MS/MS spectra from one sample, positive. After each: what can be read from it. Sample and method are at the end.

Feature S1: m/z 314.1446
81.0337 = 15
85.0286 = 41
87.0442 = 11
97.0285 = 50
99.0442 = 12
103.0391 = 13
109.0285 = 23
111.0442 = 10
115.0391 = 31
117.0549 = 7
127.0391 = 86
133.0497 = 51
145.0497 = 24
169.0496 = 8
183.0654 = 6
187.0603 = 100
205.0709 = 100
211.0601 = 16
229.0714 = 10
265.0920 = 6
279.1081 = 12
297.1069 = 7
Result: C11H24NO9+; most likely C11H20O9 as [M+NH4]+. No structure assigned. tR 1.0 min.

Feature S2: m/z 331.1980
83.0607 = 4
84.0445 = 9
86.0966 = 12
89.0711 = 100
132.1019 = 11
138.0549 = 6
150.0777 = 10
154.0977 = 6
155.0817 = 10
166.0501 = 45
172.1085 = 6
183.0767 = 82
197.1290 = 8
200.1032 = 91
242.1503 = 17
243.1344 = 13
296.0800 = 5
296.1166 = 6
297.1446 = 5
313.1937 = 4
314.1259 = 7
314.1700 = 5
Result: C14H27N4O5+; most likely C14H26N4O5 as [M+H]+. No structure assigned. Class: Polypeptides. tR 2.3 min.

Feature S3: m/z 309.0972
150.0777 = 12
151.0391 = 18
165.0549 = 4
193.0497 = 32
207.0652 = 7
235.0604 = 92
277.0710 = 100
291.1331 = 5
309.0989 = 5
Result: C15H17O7+; most likely C15H16O7 as [M+H]+. No structure assigned. tR 3.5 min.

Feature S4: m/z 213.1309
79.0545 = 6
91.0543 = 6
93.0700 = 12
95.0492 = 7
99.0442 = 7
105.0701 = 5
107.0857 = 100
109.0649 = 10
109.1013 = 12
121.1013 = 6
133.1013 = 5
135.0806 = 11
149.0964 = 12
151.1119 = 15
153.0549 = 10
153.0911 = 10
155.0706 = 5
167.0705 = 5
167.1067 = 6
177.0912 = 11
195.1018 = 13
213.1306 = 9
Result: Composition C12H21OS+; not identified further. tR 3.6 min.

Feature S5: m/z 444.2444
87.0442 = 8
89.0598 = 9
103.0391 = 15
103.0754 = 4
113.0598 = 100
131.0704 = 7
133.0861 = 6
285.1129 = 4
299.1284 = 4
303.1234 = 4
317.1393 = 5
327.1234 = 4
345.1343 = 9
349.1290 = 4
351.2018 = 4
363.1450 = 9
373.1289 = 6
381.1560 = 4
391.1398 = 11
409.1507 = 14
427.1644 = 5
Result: C18H38NO11+; most likely C18H34O11 as [M+NH4]+. No structure assigned. tR 4.3 min.

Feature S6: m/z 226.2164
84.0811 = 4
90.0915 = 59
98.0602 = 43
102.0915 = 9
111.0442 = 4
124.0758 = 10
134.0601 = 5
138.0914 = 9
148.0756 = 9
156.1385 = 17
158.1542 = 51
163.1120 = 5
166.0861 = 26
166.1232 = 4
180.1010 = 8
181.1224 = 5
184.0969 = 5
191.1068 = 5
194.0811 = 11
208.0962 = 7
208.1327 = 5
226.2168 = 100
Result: Composition C14H28NO+; not identified further. tR 4.5 min.

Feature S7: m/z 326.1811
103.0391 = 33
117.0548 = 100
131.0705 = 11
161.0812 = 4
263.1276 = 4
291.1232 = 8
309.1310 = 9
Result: C13H28NO8+; most likely C13H24O8 as [M+NH4]+. No structure assigned. tR 4.8 min.
Candidates for C13H24O8 [M+NH4]+, with the chance of each: CCOC(=O)COCCOCCOCCOCC(=O)OC (in silico) 7%; COC(=O)CCOCCOCCOCCOCCC(=O)O 6%; COC(=O)COCCOCCOCCOCCOCC=O 5%; something else 82%

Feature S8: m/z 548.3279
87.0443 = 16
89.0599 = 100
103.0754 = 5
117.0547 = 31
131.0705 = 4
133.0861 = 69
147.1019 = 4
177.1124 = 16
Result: C23H50NO13+; most likely C23H46O13 as [M+NH4]+. No structure assigned. tR 4.8 min.
Candidates for C23H46O13 [M+NH4]+, with the chance of each: O=C(O)CCOCCOCCOCCOCCOCCOCCOCCOCCOCCOCCO 20%; COC(=O)COCCOCCOCCOCCOCCOCCOCCOCCOCCOCCO 12%; O=COCCOCCOCCOCCOCCOCCOCCOCCOCCOCCOCCO (in silico) 11%; something else 57%

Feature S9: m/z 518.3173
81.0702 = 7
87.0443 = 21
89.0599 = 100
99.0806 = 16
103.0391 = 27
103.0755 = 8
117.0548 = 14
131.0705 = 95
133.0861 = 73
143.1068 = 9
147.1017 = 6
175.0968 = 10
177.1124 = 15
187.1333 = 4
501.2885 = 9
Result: C22H48NO12+; most likely C22H44O12 as [M+NH4]+. No structure assigned. Class: Carboxylic acids and derivatives. tR 5.1 min.
Candidates for C22H44O12 [M+NH4]+, with the chance of each: CCOC(=O)COCCOCCOCCOCCOCCOCCOCCOCCOCCO (in silico) 16%; COC(=O)CCOCCOCCOCCOCCOCCOCCOCCOCCOCCO 4%; something else 80%

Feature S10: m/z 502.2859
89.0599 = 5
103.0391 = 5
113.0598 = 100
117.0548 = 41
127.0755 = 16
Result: C21H44NO12+; most likely C21H40O12 as [M+NH4]+. No structure assigned. tR 5.2 min.

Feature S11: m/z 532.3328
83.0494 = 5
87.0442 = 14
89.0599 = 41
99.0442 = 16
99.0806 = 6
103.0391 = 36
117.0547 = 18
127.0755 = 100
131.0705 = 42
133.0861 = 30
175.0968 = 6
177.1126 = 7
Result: Main product ions: 131.0705 C6H11O3+, 127.0755 C7H11O2+, 89.0599 C4H9O2+. C23H50NO12+; most likely C23H46O12 as [M+NH4]+. No structure assigned. tR 5.2 min.

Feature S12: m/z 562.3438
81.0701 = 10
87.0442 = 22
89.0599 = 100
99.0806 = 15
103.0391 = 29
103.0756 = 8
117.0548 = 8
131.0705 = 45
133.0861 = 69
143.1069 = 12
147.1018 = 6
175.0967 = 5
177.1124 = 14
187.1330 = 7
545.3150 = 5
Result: Assigned ions: 133.0861 C6H13O3+, 131.0705 C6H11O3+, 89.0599 C4H9O2+. C24H52NO13+; most likely C24H48O13 as [M+NH4]+. No structure assigned. tR 5.2 min.

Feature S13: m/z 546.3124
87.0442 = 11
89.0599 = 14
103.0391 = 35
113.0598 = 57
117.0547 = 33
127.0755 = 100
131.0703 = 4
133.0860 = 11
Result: Fragments: 127.0755 C7H11O2+, 113.0598 C6H9O2+, 103.0391 C4H7O3+. C23H48NO13+; most likely C23H44O13 as [M+NH4]+. No structure assigned. tR 5.3 min.

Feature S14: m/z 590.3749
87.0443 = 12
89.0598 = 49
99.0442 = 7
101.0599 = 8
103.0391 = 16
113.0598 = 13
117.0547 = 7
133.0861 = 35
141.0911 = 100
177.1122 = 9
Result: C26H56NO13+; most likely C26H52O13 as [M+NH4]+. No structure assigned. tR 5.6 min.

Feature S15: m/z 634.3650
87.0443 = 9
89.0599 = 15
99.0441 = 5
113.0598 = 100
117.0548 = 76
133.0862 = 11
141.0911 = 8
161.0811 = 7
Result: Fragments: 141.0911 C8H13O2+, 133.0862 C6H13O3+, 117.0548 C5H9O3+, 113.0598 C6H9O2+, 89.0599 C4H9O2+, 87.0443 C4H7O2+. C27H56NO15+; most likely C27H52O15 as [M+NH4]+. No structure assigned. Class: Carboxylic acids and derivatives. tR 5.6 min.

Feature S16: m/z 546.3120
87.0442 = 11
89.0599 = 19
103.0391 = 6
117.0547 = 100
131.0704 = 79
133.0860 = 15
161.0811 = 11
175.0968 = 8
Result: Peaks explained: 161.0811 C7H13O4+, 133.0860 C6H13O3+, 131.0704 C6H11O3+, 117.0547 C5H9O3+, 89.0599 C4H9O2+, 87.0442 C4H7O2+. C23H48NO13+; most likely C23H44O13 as [M+NH4]+. No structure assigned. Class: Carboxylic acids and derivatives. tR 6.0 min.
Candidates for C23H44O13 [M+NH4]+, with the chance of each: COC(=O)CCOCCOCCOCCOCCOCCOCCOCCOCCOCCC(=O)O 18%; COC(=O)CCOCCOCCOCCOCCOCCOCCOCCOCCOCC(=O)OC 6%; something else 76%

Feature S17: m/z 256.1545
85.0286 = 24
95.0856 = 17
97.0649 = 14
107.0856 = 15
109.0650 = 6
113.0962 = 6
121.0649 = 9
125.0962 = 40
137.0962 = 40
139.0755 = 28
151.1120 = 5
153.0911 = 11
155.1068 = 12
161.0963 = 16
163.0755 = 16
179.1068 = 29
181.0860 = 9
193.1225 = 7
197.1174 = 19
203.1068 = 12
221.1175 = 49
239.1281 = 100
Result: Peaks explained: 239.1281 C13H19O4+, 221.1175 C13H17O3+, 137.0962 C9H13O+. Composition C13H22NO4+; not identified further. tR 6.1 min.

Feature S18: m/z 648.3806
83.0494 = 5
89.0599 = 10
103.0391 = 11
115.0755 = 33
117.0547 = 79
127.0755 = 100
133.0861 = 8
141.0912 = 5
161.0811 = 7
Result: Fragments: 127.0755 C7H11O2+, 117.0547 C5H9O3+. C28H58NO15+; most likely C28H54O15 as [M+NH4]+. No structure assigned. tR 6.2 min.

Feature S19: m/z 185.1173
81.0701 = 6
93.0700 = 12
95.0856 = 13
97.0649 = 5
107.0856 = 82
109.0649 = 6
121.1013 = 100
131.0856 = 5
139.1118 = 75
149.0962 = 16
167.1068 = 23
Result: Assigned ions: 167.1068 C10H15O2+, 139.1118 C9H15O+, 121.1013 C9H13+, 107.0856 C8H11+. Composition C10H17O3+; not identified further. tR 6.2 min.

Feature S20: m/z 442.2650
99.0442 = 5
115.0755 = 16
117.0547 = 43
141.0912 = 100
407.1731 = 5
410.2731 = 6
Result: C19H40NO10+; most likely C19H36O10 as [M+NH4]+. No structure assigned. tR 6.4 min.

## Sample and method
Source given for the study: Ocean Environmental Samples
MS platform: Q Exactive
Study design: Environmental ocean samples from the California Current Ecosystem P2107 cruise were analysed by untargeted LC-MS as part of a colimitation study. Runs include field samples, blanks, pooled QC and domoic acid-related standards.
Method: Q Exactive
Project: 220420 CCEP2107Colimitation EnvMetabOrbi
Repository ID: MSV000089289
